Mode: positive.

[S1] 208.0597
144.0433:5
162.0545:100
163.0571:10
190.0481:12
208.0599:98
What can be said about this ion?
Composition C10H10NO4+; not identified further. Confidence 1.00. Eluted at 110 s.
Peak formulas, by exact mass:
144.0433 = C9H6NO+
162.0545 = C9H8NO2+
190.0481 = C10H8NO3+
208.0599 = precursor

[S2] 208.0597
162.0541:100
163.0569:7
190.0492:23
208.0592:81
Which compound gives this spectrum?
Composition C10H10NO4+; not identified further. Confidence 1.00. Eluted at 111 s.
Peak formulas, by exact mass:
162.0541 = C9H8NO2+
190.0492 = C10H8NO3+
208.0592 = precursor

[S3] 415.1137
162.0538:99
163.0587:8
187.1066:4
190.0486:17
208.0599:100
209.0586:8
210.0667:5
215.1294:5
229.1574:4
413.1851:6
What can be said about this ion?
Composition C20H19N2O8+; not identified further. Confidence 0.98. Eluted at 112 s.
Peak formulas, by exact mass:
162.0538 = C9H8NO2+
190.0486 = C10H8NO3+
208.0599 = C10H10NO4+
209.0586 = C14H9O2+

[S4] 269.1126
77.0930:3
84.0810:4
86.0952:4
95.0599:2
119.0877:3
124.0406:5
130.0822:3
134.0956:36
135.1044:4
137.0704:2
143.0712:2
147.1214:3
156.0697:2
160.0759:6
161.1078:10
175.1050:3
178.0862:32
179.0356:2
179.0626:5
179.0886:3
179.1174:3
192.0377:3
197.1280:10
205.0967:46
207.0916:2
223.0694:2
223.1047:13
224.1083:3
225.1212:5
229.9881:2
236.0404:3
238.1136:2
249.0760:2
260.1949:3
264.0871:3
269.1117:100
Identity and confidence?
Ion C12H17N2O5+, likely [M+H]+ of C12H16N2O5; structure open. Class: Carboxylic acids and derivatives. Confidence 0.95. Eluted at 115 s.
Peak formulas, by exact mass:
84.0810 = C5H10N+
86.0952 = C5H12N+
95.0599 = C5H7N2+
134.0956 = C9H12N+
137.0704 = C7H9N2O+
160.0759 = C10H10NO+
178.0862 = C10H12NO2+
179.1174 = C10H15N2O+
197.1280 = C10H17N2O2+
205.0967 = C11H13N2O2+
223.0694 = C10H11N2O4+
225.1212 = C11H17N2O3+
269.1117 = precursor
Ranked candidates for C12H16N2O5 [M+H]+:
0.18 NC(CCCCn1c(C=O)ccc1C(=O)O)C(=O)O (in silico)
0.82 none of these

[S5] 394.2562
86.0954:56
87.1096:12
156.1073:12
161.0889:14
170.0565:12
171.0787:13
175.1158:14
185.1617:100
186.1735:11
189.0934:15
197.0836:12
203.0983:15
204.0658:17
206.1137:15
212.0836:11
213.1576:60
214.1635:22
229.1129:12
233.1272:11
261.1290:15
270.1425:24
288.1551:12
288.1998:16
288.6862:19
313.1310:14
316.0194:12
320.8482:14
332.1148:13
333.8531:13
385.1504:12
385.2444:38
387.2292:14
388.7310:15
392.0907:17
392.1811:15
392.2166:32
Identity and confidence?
Unassigned. Eluted at 138 s.

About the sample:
Species: Mus musculus
Mass spectrometer: maXis
Study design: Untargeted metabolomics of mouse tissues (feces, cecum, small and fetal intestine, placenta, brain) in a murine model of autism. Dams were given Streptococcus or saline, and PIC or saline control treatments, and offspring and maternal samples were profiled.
Material: feces
Treatment: control with PIC
Project: CalTech murine model autism study
Keywords: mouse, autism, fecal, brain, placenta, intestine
